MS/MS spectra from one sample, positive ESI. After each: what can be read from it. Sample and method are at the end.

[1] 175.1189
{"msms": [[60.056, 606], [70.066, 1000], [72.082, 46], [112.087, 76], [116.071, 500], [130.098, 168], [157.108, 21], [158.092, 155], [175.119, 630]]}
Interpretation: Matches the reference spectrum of Arginine. Formula C6H14N4O2, ion [M+H]+, structure N=C(N)NCCCC(N)C(=O)O. tR 0.2 min.
Annotated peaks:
- 70.066 = C4H8N+ loss of C2H7N3O2
- 72.082 = C4H10N+ loss of C2H5N3O2
- 112.087 = C5H10N3+ loss of CH5NO2
- 116.071 = C5H10NO2+ (*CCCC(N)C(=O)O)
- 130.098 = C5H12N3O+ loss of CH3NO
- 157.108 = C6H13N4O+ loss of H2O
- 158.092 = C6H12N3O2+ loss of NH3
- 175.119 = precursor

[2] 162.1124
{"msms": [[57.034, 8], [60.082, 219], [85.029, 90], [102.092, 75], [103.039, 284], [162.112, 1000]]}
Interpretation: Composition C7H16NO3+; not identified further. tR 0.2 min.
Annotated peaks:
- 60.082 = C3H10N+ loss of C4H6O3
- 85.029 = C4H5O2+ loss of C3H11NO
- 102.092 = C5H12NO+ loss of C2H4O2
- 103.039 = C4H7O3+ loss of C3H9N
- 162.112 = precursor

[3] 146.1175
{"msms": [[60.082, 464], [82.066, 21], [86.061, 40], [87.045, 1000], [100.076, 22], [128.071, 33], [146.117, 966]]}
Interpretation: Composition C7H16NO2+; not identified further. tR 0.3 min.
Annotated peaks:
- 60.082 = C3H10N+ loss of C4H6O2
- 87.045 = C4H7O2+ loss of C3H9N
- 146.117 = precursor
Possible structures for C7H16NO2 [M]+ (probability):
- Acetylcholine, CC(=O)OCC[N+](C)(C)C 0.40
- Deoxycarnitine, C[N+](C)(C)CCCC(=O)O 0.13
- other 0.47

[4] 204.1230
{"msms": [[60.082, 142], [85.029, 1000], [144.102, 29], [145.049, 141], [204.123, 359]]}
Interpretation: Composition C9H18NO4+; not identified further. Likely class: Carboxylic acids and derivatives. tR 0.3 min.
Annotated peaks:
- 60.082 = C3H10N+ loss of C6H8O4
- 85.029 = C4H5O2+ loss of C5H13NO2
- 145.049 = C6H9O4+ loss of C3H9N
- 204.123 = precursor

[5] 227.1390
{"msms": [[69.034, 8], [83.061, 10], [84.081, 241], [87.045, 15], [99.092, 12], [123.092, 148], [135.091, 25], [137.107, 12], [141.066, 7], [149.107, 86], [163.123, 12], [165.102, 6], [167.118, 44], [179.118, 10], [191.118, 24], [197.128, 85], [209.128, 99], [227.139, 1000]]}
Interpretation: Composition C11H19N2O3+; not identified further. tR 0.3 min.
Annotated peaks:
- 83.061 = C4H7N2+ loss of C7H12O3
- 84.081 = C5H10N+ loss of C6H9NO3
- 87.045 = C4H7O2+ loss of C7H12N2O
- 99.092 = C5H11N2+ loss of C6H8O3
- 123.092 = C7H11N2+ loss of C4H8O3
- 135.091 = C8H11N2+ loss of C3H8O3
- 137.107 = C8H13N2+ loss of C3H6O3
- 149.107 = C9H13N2+ loss of C2H6O3
- 163.123 = C10H15N2+ loss of CH2O2 + H2O
- 167.118 = C9H15N2O+ loss of C2H4O2
- 179.118 = C10H15N2O+ loss of CH4O2
- 191.118 = C11H15N2O+ loss of 2 H2O
- 197.128 = C10H17N2O2+ loss of CH2O
- 209.128 = C11H17N2O2+ loss of H2O
- 227.139 = precursor

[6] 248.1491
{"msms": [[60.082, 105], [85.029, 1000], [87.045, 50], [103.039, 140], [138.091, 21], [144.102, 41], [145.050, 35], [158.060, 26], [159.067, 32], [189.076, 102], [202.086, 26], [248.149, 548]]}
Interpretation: [M+H]+ of CAR 4:0;O, C11H21NO5; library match, given at the level the spectrum supports. tR 0.3 min.
Annotated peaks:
- 60.082 = C3H10N+ loss of C8H12O5
- 85.029 = C4H5O2+ loss of C7H17NO3
- 103.039 = C4H7O3+ loss of C7H15NO2
- 144.102 = C7H14NO2+ loss of C4H8O3
- 189.076 = C8H13O5+ loss of C3H9N
- 248.149 = precursor

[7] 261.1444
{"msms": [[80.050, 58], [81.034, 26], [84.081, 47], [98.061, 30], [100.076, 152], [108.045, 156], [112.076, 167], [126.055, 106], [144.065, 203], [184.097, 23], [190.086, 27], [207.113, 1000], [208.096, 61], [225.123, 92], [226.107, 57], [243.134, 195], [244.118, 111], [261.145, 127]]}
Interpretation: Composition C11H21N2O5+; not identified further. tR 0.3 min.
Annotated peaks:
- 80.050 = C5H6N+ loss of C6H15NO5
- 84.081 = C5H10N+ loss of C6H11NO5
- 100.076 = C5H10NO+ loss of C6H11NO4
- 108.045 = C6H6NO+ loss of C5H15NO4
- 112.076 = C6H10NO+ loss of C5H11NO4
- 126.055 = C6H8NO2+ loss of C5H13NO3
- 144.065 = C6H10NO3+ loss of C5H11NO2
- 207.113 = C11H15N2O2+ loss of 3 H2O
- 225.123 = C11H17N2O3+ loss of 2 H2O
- 226.107 = C11H16NO4+ loss of H2O + NH3
- 243.134 = C11H19N2O4+ loss of H2O
- 244.118 = C11H18NO5+ loss of NH3
- 261.145 = precursor

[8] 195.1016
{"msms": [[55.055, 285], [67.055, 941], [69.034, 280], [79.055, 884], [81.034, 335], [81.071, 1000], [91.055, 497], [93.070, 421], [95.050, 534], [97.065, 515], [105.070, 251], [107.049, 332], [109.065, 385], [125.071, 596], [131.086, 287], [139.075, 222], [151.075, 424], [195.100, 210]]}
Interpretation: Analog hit: Perillaldehyde | C=C(C)C1CC=C(C=O)CC1 | [M+H]+ | delta +43.9898 | +CO2. Ion C11H15O3+, neutral C11H14O3. The formula is firmer than the structure. tR 0.3 min.
Annotated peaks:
- 55.055 = C4H7+ loss of C7H8O3
- 67.055 = C5H7+ loss of C6H8O3
- 69.034 = C4H5O+ loss of C7H10O2
- 79.055 = C6H7+ loss of C5H8O3
- 81.034 = C5H5O+ loss of C6H10O2
- 81.071 = C6H9+ loss of C5H6O3
- 91.055 = C7H7+ loss of C4H8O3
- 93.070 = C7H9+ loss of C4H6O3
- 95.050 = C6H7O+ loss of C5H8O2
- 97.065 = C6H9O+ loss of C5H6O2
- 105.070 = C8H9+ loss of C3H6O3
- 107.049 = C7H7O+ loss of C4H8O2
- 109.065 = C7H9O+ loss of C4H6O2
- 131.086 = C10H11+ loss of CH2O2 + H2O
- 139.075 = C8H11O2+ loss of C3H4O
- 151.075 = C9H11O2+ loss of C2H4O

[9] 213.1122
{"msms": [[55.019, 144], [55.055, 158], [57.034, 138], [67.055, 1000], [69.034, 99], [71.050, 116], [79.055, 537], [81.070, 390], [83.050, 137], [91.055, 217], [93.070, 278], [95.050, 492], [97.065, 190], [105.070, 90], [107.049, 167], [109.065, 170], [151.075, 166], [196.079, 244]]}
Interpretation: Level 3: related to the [M+H]+ ion of Jasmonic acid, CCC=CCC1C(=O)CCC1CC(=O)O, with +O -CH2 (+1.9793 Da). Ion C11H17O4+, neutral C11H16O4. Treat the relationship as a lead only. tR 0.3 min.
Annotated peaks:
- 55.019 = C3H3O+ loss of C8H14O3
- 55.055 = C4H7+ loss of C7H10O4
- 57.034 = C3H5O+ loss of C8H12O3
- 67.055 = C5H7+ loss of C6H10O4
- 69.034 = C4H5O+ loss of C7H12O3
- 71.050 = C4H7O+ loss of C7H10O3
- 79.055 = C6H7+ loss of C5H10O4
- 81.070 = C6H9+ loss of C5H8O4
- 83.050 = C5H7O+ loss of C6H10O3
- 91.055 = C7H7+ loss of C4H10O4
- 93.070 = C7H9+ loss of C4H8O4
- 95.050 = C6H7O+ loss of C5H10O3
- 97.065 = C6H9O+ loss of C5H8O3
- 105.070 = C8H9+ loss of C3H8O4
- 107.049 = C7H7O+ loss of C4H10O3
- 109.065 = C7H9O+ loss of C4H8O3

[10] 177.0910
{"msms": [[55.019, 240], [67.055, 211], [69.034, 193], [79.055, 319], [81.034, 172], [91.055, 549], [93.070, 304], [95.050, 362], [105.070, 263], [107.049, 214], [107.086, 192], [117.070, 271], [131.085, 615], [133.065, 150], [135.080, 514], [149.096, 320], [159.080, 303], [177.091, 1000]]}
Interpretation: Composition C11H13O2+; not identified further. tR 0.3 min.
Annotated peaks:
- 55.019 = C3H3O+ loss of C8H10O
- 67.055 = C5H7+ loss of C6H6O2
- 69.034 = C4H5O+ loss of C7H8O
- 79.055 = C6H7+ loss of C5H6O2
- 81.034 = C5H5O+ loss of C6H8O
- 91.055 = C7H7+ loss of C4H6O2
- 93.070 = C7H9+ loss of C4H4O2
- 95.050 = C6H7O+ loss of C5H6O
- 105.070 = C8H9+ loss of C3H4O2
- 107.049 = C7H7O+ loss of C4H6O
- 107.086 = C8H11+ loss of C3H2O2
- 117.070 = C9H9+ loss of C2H4O2
- 131.085 = C10H11+ loss of CH2O2
- 133.065 = C9H9O+ loss of C2H4O
- 135.080 = C9H11O+ loss of C2H2O
- 149.096 = C10H13O+ loss of CO
- 159.080 = C11H11O+ loss of H2O
- 177.091 = precursor

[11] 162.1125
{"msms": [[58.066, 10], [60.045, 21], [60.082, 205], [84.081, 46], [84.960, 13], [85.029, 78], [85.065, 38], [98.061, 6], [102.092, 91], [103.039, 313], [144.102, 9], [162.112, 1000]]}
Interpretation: Composition C7H16NO3+; not identified further. tR 0.4 min.
Annotated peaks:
- 60.045 = C2H6NO+ loss of C5H10O2
- 60.082 = C3H10N+ loss of C4H6O3
- 84.081 = C5H10N+ loss of C2H6O3
- 85.029 = C4H5O2+ loss of C3H11NO
- 85.065 = C5H9O+ loss of C2H7NO2
- 102.092 = C5H12NO+ loss of C2H4O2
- 103.039 = C4H7O3+ loss of C3H9N
- 162.112 = precursor

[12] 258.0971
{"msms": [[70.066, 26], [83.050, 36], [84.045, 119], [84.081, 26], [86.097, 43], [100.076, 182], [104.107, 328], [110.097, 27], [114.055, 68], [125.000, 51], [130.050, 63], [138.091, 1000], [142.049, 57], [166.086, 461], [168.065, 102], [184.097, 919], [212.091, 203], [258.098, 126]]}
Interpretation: Ion C11H16NO6+, likely [M+H]+ of C11H15NO6; structure open. Likely class: Carboxylic acids and derivatives. tR 0.5 min.
Annotated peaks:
- 84.045 = C4H6NO+ loss of C7H10O5
- 86.097 = C5H12N+ loss of C6H4O6
- 100.076 = C5H10NO+ loss of C6H6O5
- 114.055 = C5H8NO2+ loss of C6H8O4
- 130.050 = C5H8NO3+ loss of C6H8O3
- 138.091 = C8H12NO+ loss of C3H4O5
- 142.049 = C6H8NO3+ loss of C5H8O3
- 166.086 = C9H12NO2+ loss of C2H4O4
- 168.065 = C8H10NO3+ loss of C3H6O3
- 184.097 = C9H14NO3+ loss of C2H2O3
- 212.091 = C10H14NO4+ loss of CH2O2
- 258.098 = precursor
Possible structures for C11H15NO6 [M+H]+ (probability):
- 2-(3,4-dimethyl-2,5-dioxopyrrolidin-1-yl)pentanedioic acid, CC1C(=O)N(C(CCC(=O)O)C(=O)O)C(=O)C1C 0.12
- 2-(4-methyl-2,6-dioxopiperidin-1-yl)pentanedioic acid, CC1CC(=O)N(C(CCC(=O)O)C(=O)O)C(=O)C1 0.10
- O=C(O)C(=O)CCCCN1C(=O)CCC1C(=O)O (in silico) 0.06
- other 0.72

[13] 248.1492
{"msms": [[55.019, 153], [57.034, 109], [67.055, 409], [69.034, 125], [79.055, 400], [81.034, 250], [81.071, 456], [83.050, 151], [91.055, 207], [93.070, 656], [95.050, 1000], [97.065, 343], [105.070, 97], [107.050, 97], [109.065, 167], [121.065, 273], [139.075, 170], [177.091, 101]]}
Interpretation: Ion C11H22NO5+, likely [M+NH4]+ of C11H18O5; structure open. tR 0.5 min.
Annotated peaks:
- 55.019 = C3H3O+ loss of C8H19NO4
- 57.034 = C3H5O+ loss of C8H17NO4
- 67.055 = C5H7+ loss of C6H15NO5
- 69.034 = C4H5O+ loss of C7H17NO4
- 79.055 = C6H7+ loss of C5H15NO5
- 81.034 = C5H5O+ loss of C6H17NO4
- 81.071 = C6H9+ loss of C5H13NO5
- 83.050 = C5H7O+ loss of C6H15NO4
- 91.055 = C7H7+ loss of C4H15NO5
- 93.070 = C7H9+ loss of C4H13NO5
- 95.050 = C6H7O+ loss of C5H15NO4
- 97.065 = C6H9O+ loss of C5H13NO4
- 105.070 = C8H9+ loss of C3H13NO5
- 107.050 = C7H7O+ loss of C4H15NO4
- 109.065 = C7H9O+ loss of C4H13NO4
- 121.065 = C8H9O+ loss of C3H13NO4
- 139.075 = C8H11O2+ loss of C3H11NO3
- 177.091 = C11H13O2+ loss of H9NO3

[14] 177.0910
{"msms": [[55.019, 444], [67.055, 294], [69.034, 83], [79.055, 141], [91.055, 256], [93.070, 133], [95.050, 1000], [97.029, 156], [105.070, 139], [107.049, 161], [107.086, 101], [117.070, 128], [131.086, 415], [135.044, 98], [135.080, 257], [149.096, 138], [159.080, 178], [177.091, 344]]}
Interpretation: Composition C11H13O2+; not identified further. tR 0.5 min.
Annotated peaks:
- 55.019 = C3H3O+ loss of C8H10O
- 67.055 = C5H7+ loss of C6H6O2
- 69.034 = C4H5O+ loss of C7H8O
- 79.055 = C6H7+ loss of C5H6O2
- 91.055 = C7H7+ loss of C4H6O2
- 93.070 = C7H9+ loss of C4H4O2
- 95.050 = C6H7O+ loss of C5H6O
- 97.029 = C5H5O2+ loss of C6H8
- 105.070 = C8H9+ loss of C3H4O2
- 107.049 = C7H7O+ loss of C4H6O
- 107.086 = C8H11+ loss of C3H2O2
- 117.070 = C9H9+ loss of C2H4O2
- 131.086 = C10H11+ loss of CH2O2
- 135.044 = C8H7O2+ loss of C3H6
- 135.080 = C9H11O+ loss of C2H2O
- 149.096 = C10H13O+ loss of CO
- 159.080 = C11H11O+ loss of H2O
- 177.091 = precursor

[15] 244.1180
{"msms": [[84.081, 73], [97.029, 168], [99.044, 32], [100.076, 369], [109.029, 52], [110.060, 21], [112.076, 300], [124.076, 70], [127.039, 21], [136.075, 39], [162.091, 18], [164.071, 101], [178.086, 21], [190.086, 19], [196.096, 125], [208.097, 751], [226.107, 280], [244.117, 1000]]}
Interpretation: Composition C11H18NO5+; not identified further. Likely class: Organooxygen compounds. tR 0.5 min.
Annotated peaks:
- 84.081 = C5H10N+ loss of C6H8O5
- 97.029 = C5H5O2+ loss of C6H13NO3
- 99.044 = C5H7O2+ loss of C6H11NO3
- 100.076 = C5H10NO+ loss of C6H8O4
- 109.029 = C6H5O2+ loss of C5H13NO3
- 112.076 = C6H10NO+ loss of C5H8O4
- 124.076 = C7H10NO+ loss of C4H8O4
- 136.075 = C8H10NO+ loss of C3H8O4
- 164.071 = C9H10NO2+ loss of C2H8O3
- 196.096 = C10H14NO3+ loss of CH4O2
- 208.097 = C11H14NO3+ loss of 2 H2O
- 226.107 = C11H16NO4+ loss of H2O
- 244.117 = precursor

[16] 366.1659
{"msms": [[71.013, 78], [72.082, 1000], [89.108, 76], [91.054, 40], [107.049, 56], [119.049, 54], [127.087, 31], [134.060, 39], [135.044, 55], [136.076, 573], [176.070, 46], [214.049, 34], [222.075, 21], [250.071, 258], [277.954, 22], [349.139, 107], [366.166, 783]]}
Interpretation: Composition C17H24N3O6+; not identified further. Likely class: Carboxylic acids and derivatives. tR 0.6 min.
Annotated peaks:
- 71.013 = C3H3O2+
- 72.082 = C4H10N+
- 89.108 = C4H13N2+
- 107.049 = C7H7O+
- 119.049 = C8H7O+
- 135.044 = C8H7O2+
- 136.076 = C8H10NO+
- 176.070 = C10H10NO2+ loss of C7H14N2O4
- 250.071 = C12H12NO5+ loss of C5H12N2O
- 349.139 = C17H21N2O6+ loss of NH3
- 366.166 = precursor

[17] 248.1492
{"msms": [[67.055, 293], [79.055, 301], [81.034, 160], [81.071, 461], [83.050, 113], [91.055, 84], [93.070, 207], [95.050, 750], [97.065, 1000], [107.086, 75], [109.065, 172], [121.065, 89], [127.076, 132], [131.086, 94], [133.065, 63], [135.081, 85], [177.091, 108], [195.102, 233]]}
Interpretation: Ion C11H22NO5+, likely [M+NH4]+ of C11H18O5; structure open. tR 0.6 min.
Annotated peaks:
- 67.055 = C5H7+ loss of C6H15NO5
- 79.055 = C6H7+ loss of C5H15NO5
- 81.034 = C5H5O+ loss of C6H17NO4
- 81.071 = C6H9+ loss of C5H13NO5
- 83.050 = C5H7O+ loss of C6H15NO4
- 91.055 = C7H7+ loss of C4H15NO5
- 93.070 = C7H9+ loss of C4H13NO5
- 95.050 = C6H7O+ loss of C5H15NO4
- 97.065 = C6H9O+ loss of C5H13NO4
- 107.086 = C8H11+ loss of C3H11NO5
- 109.065 = C7H9O+ loss of C4H13NO4
- 121.065 = C8H9O+ loss of C3H13NO4
- 127.076 = C7H11O2+ loss of C4H11NO3
- 131.086 = C10H11+ loss of CH11NO5
- 133.065 = C9H9O+ loss of C2H13NO4
- 135.081 = C9H11O+ loss of C2H11NO4
- 177.091 = C11H13O2+ loss of H9NO3
- 195.102 = C11H15O3+ loss of 2 H2O + NH3

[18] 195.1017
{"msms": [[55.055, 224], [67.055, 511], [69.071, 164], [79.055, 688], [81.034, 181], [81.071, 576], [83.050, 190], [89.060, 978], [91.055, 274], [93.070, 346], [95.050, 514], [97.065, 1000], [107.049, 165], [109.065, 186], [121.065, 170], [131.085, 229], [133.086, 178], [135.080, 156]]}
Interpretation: Composition C11H15O3+; not identified further. Possibly an in-source product of scan 17. tR 0.6 min.
Annotated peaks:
- 55.055 = C4H7+ loss of C7H8O3
- 67.055 = C5H7+ loss of C6H8O3
- 69.071 = C5H9+ loss of C6H6O3
- 79.055 = C6H7+ loss of C5H8O3
- 81.034 = C5H5O+ loss of C6H10O2
- 81.071 = C6H9+ loss of C5H6O3
- 83.050 = C5H7O+ loss of C6H8O2
- 91.055 = C7H7+ loss of C4H8O3
- 93.070 = C7H9+ loss of C4H6O3
- 95.050 = C6H7O+ loss of C5H8O2
- 97.065 = C6H9O+ loss of C5H6O2
- 107.049 = C7H7O+ loss of C4H8O2
- 109.065 = C7H9O+ loss of C4H6O2
- 121.065 = C8H9O+ loss of C3H6O2
- 131.085 = C10H11+ loss of CH2O2 + H2O
- 135.080 = C9H11O+ loss of C2H4O2

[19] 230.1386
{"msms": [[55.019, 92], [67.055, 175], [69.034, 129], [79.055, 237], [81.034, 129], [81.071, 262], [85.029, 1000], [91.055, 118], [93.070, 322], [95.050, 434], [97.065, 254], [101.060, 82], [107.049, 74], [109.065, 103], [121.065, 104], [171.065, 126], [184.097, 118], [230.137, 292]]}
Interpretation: Level 3: CAR 4:1 | C11H19NO4 | [M+H]+. Double-bond position and branching are not determined. tR 0.6 min.
Annotated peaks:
- 55.019 = C3H3O+ loss of C8H17NO3
- 67.055 = C5H7+ loss of C6H13NO4
- 69.034 = C4H5O+ loss of C7H15NO3
- 79.055 = C6H7+ loss of C5H13NO4
- 81.034 = C5H5O+ loss of C6H15NO3
- 81.071 = C6H9+ loss of C5H11NO4
- 85.029 = C4H5O2+ loss of C7H15NO2
- 91.055 = C7H7+ loss of C4H13NO4
- 93.070 = C7H9+ loss of C4H11NO4
- 95.050 = C6H7O+ loss of C5H13NO3
- 97.065 = C6H9O+ loss of C5H11NO3
- 101.060 = C5H9O2+ loss of C6H11NO2
- 107.049 = C7H7O+ loss of C4H13NO3
- 109.065 = C7H9O+ loss of C4H11NO3
- 121.065 = C8H9O+ loss of C3H11NO3
- 171.065 = C8H11O4+ loss of C3H9N
- 184.097 = C9H14NO3+ loss of C2H6O
- 230.137 = precursor

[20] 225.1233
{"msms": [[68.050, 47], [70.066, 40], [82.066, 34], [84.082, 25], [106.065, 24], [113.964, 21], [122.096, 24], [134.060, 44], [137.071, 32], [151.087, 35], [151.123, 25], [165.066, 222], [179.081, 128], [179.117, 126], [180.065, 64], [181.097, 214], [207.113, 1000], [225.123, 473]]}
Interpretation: Composition C11H17N2O3+; not identified further. tR 0.7 min.
Annotated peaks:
- 68.050 = C4H6N+ loss of C7H11NO3
- 70.066 = C4H8N+ loss of C7H9NO3
- 134.060 = C8H8NO+ loss of C3H9NO2
- 165.066 = C8H9N2O2+ loss of C3H8O
- 179.117 = C10H15N2O+ loss of CH2O2
- 180.065 = C9H10NO3+ loss of C2H7N
- 181.097 = C9H13N2O2+ loss of C2H4O
- 207.113 = C11H15N2O2+ loss of H2O
- 225.123 = precursor

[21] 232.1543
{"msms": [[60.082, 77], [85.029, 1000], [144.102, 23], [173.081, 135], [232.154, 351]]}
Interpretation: C11H22NO4, seen as [M]+: CAR 4:0. Branching and the place of the chain on the backbone are not determined. tR 0.7 min.
Annotated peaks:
- 60.082 = C3H10N+ loss of C8H12O4
- 85.029 = C4H5O2+ loss of C7H17NO2
- 144.102 = C7H14NO2+ loss of C4H8O2
- 173.081 = C8H13O4+ loss of C3H9N
- 232.154 = precursor

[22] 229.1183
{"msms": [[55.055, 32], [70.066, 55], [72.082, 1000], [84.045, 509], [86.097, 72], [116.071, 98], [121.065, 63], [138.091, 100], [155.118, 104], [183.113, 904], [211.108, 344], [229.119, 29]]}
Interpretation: Ion C10H17N2O4+, likely [M+H]+ of C10H16N2O4; structure open. Likely class: Carboxylic acids and derivatives. tR 0.7 min.
Annotated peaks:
- 70.066 = C4H8N+ loss of C6H9NO4
- 72.082 = C4H10N+ loss of C6H7NO4
- 84.045 = C4H6NO+ loss of C6H11NO3
- 86.097 = C5H12N+ loss of C5H5NO4
- 116.071 = C5H10NO2+ loss of C5H7NO2
- 121.065 = C8H9O+ loss of C2H8N2O3
- 138.091 = C8H12NO+ loss of C2H5NO3
- 155.118 = C8H15N2O+ loss of C2H2O3
- 183.113 = C9H15N2O2+ loss of CH2O2
- 211.108 = C10H15N2O3+ loss of H2O
- 229.119 = precursor
Possible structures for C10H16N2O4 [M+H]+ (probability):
- 3-(3,6-dioxo-5-propan-2-ylpiperazin-2-yl)propanoic acid, CC(C)C1NC(=O)C(CCC(=O)O)NC1=O 0.48
- Pyroglutamylvaline, CC(C)C(NC(=O)C1CCC(=O)N1)C(=O)O 0.08
- other 0.44

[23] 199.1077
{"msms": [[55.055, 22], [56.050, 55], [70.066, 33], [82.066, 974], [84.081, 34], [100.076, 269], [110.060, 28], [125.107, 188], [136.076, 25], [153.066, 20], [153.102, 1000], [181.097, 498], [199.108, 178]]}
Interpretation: Ion C9H15N2O3+, likely [M+H]+ of C9H14N2O3; structure open. Likely class: Carboxylic acids and derivatives. tR 0.7 min.
Annotated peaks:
- 56.050 = C3H6N+ loss of C6H9NO3
- 82.066 = C5H8N+ loss of C4H7NO3
- 100.076 = C5H10NO+ loss of C4H5NO2
- 125.107 = C7H13N2+ loss of C2H2O3
- 153.102 = C8H13N2O+ loss of CH2O2
- 181.097 = C9H13N2O2+ loss of H2O
- 199.108 = precursor
Possible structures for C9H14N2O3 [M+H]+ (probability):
- CC1NC(=O)C2CCCC(O)N2C1=O (in silico) 0.06
- CC1NC(=O)C2CC(O)CCN2C1=O (in silico) 0.04
- other 0.90

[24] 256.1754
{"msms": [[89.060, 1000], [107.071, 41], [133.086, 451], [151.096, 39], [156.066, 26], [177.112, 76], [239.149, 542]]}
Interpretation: Best structure, with high confidence: pentaethylene glycol, OCCOCCOCCOCCOCCO (C10H22O6, [M+NH4]+). Likely class: Organooxygen compounds. tR 0.7 min.
Annotated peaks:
- 89.060 = C4H9O2+ (*CCOCCO)
- 107.071 = C4H11O3+ (*OCCOCCO)
- 133.086 = C6H13O3+ (*CCOCCOCCO)
- 177.112 = C8H17O4+ (*CCOCCOCCOCCO)
- 239.149 = C10H23O6+ loss of NH3
Possible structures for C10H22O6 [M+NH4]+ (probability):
- pentaethylene glycol, OCCOCCOCCOCCOCCO 0.91
- other 0.09

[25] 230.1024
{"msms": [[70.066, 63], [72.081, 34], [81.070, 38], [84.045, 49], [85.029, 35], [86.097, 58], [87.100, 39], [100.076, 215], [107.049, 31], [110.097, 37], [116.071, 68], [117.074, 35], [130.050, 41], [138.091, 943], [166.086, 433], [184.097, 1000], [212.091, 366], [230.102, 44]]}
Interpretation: Ion C10H16NO5+, likely [M+H]+ of C10H15NO5; structure open. Likely class: Carboxylic acids and derivatives. tR 0.8 min.
Annotated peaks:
- 70.066 = C4H8N+ loss of C6H8O5
- 84.045 = C4H6NO+ loss of C6H10O4
- 86.097 = C5H12N+ loss of C5H4O5
- 100.076 = C5H10NO+ loss of C5H6O4
- 116.071 = C5H10NO2+ loss of C5H6O3
- 130.050 = C5H8NO3+ loss of C5H8O2
- 138.091 = C8H12NO+ loss of C2H4O4
- 166.086 = C9H12NO2+ loss of CH2O2 + H2O
- 184.097 = C9H14NO3+ loss of CH2O2
- 212.091 = C10H14NO4+ loss of H2O
- 230.102 = precursor
Possible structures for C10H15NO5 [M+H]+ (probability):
- 2-(2-oxopiperidin-1-yl)pentanedioic acid, O=C(O)CCC(C(=O)O)N1CCCCC1=O 0.44
- CC(C)C(C(=O)O)N1C(=O)CCC1C(=O)O (in silico) 0.08
- other 0.48

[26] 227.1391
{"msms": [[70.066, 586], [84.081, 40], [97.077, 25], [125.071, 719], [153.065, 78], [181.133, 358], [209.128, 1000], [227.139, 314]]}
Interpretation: Ion C11H19N2O3+, likely [M+H]+ of C11H18N2O3; structure open. tR 0.8 min.
Annotated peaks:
- 70.066 = C4H8N+ loss of C7H11NO3
- 125.071 = C6H9N2O+ loss of C5H10O2
- 153.065 = C7H9N2O2+ loss of C4H10O
- 181.133 = C10H17N2O+ loss of CH2O2
- 209.128 = C11H17N2O2+ loss of H2O
- 227.139 = precursor

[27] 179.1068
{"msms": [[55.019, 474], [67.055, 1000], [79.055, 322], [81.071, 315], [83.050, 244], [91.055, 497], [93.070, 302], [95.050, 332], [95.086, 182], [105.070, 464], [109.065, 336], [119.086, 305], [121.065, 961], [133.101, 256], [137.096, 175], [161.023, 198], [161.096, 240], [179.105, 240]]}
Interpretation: Composition C11H15O2+; not identified further. tR 0.8 min.
Annotated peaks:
- 55.019 = C3H3O+ loss of C8H12O
- 67.055 = C5H7+ loss of C6H8O2
- 79.055 = C6H7+ loss of C5H8O2
- 81.071 = C6H9+ loss of C5H6O2
- 83.050 = C5H7O+ loss of C6H8O
- 91.055 = C7H7+ loss of C4H8O2
- 93.070 = C7H9+ loss of C4H6O2
- 95.050 = C6H7O+ loss of C5H8O
- 95.086 = C7H11+ loss of C4H4O2
- 105.070 = C8H9+ loss of C3H6O2
- 109.065 = C7H9O+ loss of C4H6O
- 119.086 = C9H11+ loss of C2H4O2
- 121.065 = C8H9O+ loss of C3H6O
- 133.101 = C10H13+ loss of CH2O2
- 137.096 = C9H13O+ loss of C2H2O
- 161.096 = C11H13O+ loss of H2O
- 179.105 = precursor

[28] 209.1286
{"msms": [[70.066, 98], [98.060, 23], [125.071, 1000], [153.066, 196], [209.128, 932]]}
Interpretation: Composition C11H17N2O2+; not identified further. tR 0.8 min.
Annotated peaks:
- 70.066 = C4H8N+ loss of C7H9NO2
- 125.071 = C6H9N2O+ loss of C5H8O
- 153.066 = C7H9N2O2+ loss of C4H8
- 209.128 = precursor

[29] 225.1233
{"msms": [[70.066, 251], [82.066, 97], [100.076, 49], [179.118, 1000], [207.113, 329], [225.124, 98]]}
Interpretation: Composition C11H17N2O3+; not identified further. tR 0.9 min.
Annotated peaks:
- 70.066 = C4H8N+ loss of C7H9NO3
- 82.066 = C5H8N+ loss of C6H9NO3
- 100.076 = C5H10NO+ loss of C6H7NO2
- 179.118 = C10H15N2O+ loss of CH2O2
- 207.113 = C11H15N2O2+ loss of H2O
- 225.124 = precursor

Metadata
Species: Solanum tuberosum
Acquired on: Orbitrap
Material: tuber skin (periderm)
Extract: methanol with 1% acetic acid
Repository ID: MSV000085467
